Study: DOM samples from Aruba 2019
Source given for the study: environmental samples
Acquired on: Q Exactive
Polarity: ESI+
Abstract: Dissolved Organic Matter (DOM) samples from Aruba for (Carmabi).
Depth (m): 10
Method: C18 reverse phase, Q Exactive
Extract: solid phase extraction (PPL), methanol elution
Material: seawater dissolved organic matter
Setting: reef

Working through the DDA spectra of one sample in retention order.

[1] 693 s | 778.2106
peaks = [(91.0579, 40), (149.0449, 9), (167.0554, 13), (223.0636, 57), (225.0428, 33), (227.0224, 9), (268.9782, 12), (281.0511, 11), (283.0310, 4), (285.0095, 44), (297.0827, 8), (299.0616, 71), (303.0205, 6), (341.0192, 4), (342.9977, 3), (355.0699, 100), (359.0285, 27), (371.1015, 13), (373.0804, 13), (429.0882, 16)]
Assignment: No confident match or formula.

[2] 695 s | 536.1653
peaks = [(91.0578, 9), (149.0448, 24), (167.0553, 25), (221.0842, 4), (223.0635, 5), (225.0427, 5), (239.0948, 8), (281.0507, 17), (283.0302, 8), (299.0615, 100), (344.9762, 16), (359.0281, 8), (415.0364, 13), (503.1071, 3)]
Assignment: Unknown.

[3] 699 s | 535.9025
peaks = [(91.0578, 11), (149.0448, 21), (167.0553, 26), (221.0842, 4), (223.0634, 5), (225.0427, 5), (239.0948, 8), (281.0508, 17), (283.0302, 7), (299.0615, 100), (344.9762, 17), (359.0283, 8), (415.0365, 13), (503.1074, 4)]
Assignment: Unknown.

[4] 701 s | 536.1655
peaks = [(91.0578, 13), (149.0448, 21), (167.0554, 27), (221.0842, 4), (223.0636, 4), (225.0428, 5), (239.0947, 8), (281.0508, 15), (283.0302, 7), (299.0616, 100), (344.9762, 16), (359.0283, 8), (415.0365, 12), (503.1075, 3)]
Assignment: Unknown.

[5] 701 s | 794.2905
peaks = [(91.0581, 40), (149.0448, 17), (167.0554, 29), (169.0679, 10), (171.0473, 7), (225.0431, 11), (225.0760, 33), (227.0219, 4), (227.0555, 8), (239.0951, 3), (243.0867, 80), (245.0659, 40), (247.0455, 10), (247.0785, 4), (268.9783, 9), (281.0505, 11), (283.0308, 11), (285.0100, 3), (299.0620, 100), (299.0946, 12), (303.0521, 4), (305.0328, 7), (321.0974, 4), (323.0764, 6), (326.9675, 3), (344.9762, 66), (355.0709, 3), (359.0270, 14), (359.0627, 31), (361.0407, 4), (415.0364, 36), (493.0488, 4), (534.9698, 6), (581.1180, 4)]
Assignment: No annotation.

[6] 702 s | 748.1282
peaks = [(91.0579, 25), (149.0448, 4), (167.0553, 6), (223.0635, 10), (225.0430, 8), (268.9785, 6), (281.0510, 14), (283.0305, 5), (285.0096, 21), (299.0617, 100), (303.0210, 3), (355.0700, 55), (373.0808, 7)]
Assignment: No confident match or formula.

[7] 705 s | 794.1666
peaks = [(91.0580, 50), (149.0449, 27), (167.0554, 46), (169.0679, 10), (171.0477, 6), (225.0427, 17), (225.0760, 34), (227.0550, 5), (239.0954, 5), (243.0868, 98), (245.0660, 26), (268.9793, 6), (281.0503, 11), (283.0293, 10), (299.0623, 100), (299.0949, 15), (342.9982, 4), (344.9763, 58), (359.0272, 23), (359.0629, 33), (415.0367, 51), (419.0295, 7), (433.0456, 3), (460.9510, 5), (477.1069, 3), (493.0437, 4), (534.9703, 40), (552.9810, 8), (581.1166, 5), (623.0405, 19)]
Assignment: Unknown.

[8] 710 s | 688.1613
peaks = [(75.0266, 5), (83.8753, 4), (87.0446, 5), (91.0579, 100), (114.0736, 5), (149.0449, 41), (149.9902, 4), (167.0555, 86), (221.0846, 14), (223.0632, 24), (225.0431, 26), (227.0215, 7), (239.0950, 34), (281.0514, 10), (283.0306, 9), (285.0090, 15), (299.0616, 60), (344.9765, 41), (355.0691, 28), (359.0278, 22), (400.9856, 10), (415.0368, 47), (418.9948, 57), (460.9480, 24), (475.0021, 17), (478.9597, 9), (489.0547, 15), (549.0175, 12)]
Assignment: No annotation.

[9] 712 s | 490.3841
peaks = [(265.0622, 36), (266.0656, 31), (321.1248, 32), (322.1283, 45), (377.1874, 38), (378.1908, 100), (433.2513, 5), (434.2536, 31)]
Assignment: Unknown.

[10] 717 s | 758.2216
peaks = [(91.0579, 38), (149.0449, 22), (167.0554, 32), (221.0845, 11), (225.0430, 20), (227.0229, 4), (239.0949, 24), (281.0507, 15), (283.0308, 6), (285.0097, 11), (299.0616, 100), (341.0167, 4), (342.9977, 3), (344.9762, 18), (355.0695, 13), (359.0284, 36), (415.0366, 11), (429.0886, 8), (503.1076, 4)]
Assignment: No annotation.

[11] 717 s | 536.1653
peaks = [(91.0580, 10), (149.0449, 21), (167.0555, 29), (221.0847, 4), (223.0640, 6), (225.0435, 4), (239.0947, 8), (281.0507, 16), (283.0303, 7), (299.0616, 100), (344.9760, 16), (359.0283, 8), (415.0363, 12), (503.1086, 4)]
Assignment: No annotation.

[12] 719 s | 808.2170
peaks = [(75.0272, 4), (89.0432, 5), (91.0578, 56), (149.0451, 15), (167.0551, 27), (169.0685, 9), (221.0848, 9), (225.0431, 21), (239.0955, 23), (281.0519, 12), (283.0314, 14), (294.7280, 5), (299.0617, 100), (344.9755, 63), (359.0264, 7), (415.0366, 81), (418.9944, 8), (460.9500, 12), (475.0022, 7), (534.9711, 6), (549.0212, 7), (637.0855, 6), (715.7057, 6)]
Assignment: No annotation.

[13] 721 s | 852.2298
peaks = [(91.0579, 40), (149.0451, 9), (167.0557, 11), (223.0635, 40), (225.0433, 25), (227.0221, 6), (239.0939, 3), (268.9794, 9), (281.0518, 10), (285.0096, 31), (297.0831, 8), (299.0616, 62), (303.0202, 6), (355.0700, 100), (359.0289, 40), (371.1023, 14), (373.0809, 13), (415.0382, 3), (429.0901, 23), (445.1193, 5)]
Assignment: Not annotated.

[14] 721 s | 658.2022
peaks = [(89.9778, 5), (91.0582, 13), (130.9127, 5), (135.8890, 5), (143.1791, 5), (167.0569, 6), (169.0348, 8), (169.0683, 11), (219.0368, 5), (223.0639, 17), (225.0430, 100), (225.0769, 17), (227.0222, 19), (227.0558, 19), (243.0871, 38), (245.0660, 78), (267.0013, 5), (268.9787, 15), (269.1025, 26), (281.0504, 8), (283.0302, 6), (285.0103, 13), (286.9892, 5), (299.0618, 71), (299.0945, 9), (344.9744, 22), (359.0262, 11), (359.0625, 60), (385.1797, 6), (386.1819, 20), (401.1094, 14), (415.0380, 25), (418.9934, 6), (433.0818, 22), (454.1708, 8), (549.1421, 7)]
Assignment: Unassigned.

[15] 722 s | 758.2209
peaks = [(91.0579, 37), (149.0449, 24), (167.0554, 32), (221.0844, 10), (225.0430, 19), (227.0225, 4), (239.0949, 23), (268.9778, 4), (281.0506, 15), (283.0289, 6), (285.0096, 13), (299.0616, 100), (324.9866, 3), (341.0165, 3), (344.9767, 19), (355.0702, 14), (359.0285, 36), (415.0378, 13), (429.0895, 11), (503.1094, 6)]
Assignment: Unassigned.

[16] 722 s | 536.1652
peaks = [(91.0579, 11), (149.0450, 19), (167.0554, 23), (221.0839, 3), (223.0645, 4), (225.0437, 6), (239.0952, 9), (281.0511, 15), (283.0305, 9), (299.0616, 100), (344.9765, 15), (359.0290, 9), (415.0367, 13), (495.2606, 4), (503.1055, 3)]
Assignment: No confident match or formula.

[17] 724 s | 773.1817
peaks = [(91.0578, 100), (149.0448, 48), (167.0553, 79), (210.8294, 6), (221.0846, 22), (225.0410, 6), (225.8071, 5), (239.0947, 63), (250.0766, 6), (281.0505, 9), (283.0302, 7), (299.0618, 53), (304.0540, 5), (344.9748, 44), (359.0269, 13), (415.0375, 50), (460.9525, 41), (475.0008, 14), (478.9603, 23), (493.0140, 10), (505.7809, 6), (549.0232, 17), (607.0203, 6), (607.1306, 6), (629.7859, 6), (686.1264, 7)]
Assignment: Not annotated.

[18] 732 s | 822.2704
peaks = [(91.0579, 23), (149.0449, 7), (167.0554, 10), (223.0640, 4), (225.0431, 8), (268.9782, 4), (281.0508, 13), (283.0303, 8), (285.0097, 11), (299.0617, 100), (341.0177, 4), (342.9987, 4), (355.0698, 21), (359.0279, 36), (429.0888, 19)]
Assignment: Unknown.
